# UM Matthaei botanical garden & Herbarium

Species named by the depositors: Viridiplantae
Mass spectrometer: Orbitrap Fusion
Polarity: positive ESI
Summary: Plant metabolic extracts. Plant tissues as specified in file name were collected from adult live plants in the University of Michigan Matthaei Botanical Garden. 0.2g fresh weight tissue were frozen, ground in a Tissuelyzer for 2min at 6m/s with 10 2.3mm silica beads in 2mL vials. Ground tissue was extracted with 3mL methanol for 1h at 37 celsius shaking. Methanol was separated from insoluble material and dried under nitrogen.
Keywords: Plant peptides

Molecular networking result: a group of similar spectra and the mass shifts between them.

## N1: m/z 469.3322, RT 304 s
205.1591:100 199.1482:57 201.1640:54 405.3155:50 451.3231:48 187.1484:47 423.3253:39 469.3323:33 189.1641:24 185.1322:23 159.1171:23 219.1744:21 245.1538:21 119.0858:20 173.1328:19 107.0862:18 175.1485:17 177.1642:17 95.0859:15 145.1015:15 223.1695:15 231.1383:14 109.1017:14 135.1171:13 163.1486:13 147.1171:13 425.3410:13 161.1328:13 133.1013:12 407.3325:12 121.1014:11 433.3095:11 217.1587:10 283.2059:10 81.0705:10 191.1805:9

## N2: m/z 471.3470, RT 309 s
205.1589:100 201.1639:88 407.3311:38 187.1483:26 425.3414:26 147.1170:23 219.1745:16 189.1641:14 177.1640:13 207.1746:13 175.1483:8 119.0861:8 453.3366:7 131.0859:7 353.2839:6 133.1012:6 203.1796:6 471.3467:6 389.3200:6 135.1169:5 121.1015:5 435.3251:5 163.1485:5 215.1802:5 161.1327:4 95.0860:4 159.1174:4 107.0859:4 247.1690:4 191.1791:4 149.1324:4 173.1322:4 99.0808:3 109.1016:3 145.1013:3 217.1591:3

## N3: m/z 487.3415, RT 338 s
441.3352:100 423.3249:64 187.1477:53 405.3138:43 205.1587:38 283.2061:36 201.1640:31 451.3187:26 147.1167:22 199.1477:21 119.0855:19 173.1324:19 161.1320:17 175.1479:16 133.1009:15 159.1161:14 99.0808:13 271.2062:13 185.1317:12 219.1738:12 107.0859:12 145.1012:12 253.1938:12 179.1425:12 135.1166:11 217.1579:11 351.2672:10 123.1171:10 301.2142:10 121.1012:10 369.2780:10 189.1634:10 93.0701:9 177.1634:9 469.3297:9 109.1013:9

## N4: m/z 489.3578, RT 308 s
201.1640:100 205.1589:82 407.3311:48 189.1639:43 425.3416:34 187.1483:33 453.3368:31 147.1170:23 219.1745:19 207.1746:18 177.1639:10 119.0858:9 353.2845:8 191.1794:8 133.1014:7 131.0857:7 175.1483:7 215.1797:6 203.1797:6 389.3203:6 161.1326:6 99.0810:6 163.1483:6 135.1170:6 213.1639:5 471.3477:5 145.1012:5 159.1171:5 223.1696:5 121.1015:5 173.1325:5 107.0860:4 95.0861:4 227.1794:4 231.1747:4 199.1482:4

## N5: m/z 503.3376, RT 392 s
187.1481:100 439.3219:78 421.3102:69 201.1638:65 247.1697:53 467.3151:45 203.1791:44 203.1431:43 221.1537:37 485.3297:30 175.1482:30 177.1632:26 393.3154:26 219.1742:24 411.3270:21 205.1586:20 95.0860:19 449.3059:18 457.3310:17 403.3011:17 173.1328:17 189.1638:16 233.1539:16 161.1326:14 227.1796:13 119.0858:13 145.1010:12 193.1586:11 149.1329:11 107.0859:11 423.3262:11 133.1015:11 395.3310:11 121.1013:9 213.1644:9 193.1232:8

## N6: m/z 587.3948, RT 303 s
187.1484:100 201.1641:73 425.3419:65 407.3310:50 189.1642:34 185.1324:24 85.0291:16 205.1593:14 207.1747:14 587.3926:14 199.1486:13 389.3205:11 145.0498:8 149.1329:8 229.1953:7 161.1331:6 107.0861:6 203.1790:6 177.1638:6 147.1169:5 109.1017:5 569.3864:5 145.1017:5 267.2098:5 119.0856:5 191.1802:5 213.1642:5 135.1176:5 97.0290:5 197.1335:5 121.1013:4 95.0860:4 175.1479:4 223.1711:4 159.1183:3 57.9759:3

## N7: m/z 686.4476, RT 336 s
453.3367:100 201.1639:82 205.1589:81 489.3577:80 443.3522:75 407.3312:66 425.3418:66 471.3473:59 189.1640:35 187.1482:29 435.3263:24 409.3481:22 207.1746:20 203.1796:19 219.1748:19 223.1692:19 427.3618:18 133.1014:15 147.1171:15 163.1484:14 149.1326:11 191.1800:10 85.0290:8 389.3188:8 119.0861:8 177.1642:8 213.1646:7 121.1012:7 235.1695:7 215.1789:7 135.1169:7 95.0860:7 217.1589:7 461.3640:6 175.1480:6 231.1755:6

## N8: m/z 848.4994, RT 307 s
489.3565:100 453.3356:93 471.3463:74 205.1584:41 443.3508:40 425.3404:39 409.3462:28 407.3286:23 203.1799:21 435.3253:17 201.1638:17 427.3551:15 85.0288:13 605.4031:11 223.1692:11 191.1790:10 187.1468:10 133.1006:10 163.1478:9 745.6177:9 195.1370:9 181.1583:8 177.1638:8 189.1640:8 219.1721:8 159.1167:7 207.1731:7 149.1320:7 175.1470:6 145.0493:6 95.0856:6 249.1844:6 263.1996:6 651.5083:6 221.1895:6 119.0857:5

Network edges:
N4 - N2: 18.0107 (+H2O)
N7 - N4: 197.0898 (+C6H15NO6)
N4 - N1: 20.0256 (+H4O)
N6 - N4: 98.0371 (+C5H6O2)
N5 - N4: 13.9799 (+O -H2)
N3 - N2: 15.9945 (+O)
N8 - N7: 162.0518 (+C6H10O5)

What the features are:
N4: Level 3: C30H48O5 | [M+H]+ | euscaphic acid or isomer | CC1CCC2(C(=O)O)CCC3(C)C(=CCC4C5(C)CC(O)C(O)C(C)(C)C5CCC43C)C2C1(C)O The isomer uncaric acid (CC1CCC2(C(=O)O)CCC3(C)C(=CCC4C5(C)CCC(O)C(C)(C)C5C(O)CC43C)C2C1(C)O) fits about as well.
N2: The ion is C30H47O4+. Class: Prenol lipids.
N7: Level 3: related to the [M+NH4]+ ion of Glucopyranose, 1-O-[(2alpha,3beta,5xi,9xi,18xi,19alpha)-2,3,19-trihydroxy-28-oxoolean-12-en-28-yl]-, CC1(C)CCC2(C(=O)OC3OC(CO)C(O)C(O)C3O)CCC3(C)C(=CCC4C5(C)CC(O)C(O)C(C)(C)C5CCC43C)C2C1O, with +H2O (+18.0106 Da). That gives C36H64NO11+. The formula is firmer than the structure.
N1: Fragment formulas: 451.3231 C30H43O3+, 405.3155 C29H41O+, 205.1591 C14H21O+, 201.1640 C15H21+, 199.1482 C15H19+, 187.1484 C14H19+. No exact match. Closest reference: arjunic acid, CC1(C)CCC2(C(=O)O)CCC3(C)C(=CCC4C5(C)CC(O)C(O)C(C)(C)C5CCC43C)C2C1O ([M+H-H2O]+ 471.3469), shifted by -2.0157 (-H2). That gives C30H45O4+. The link is tentative.
N6: The ion is C35H55O7+.
N5: The ion is C30H47O6+.
N3: The ion is C30H47O5+.
N8: Ion C42H74NO16+, likely [M+NH4]+ of C42H70O16; structure open.
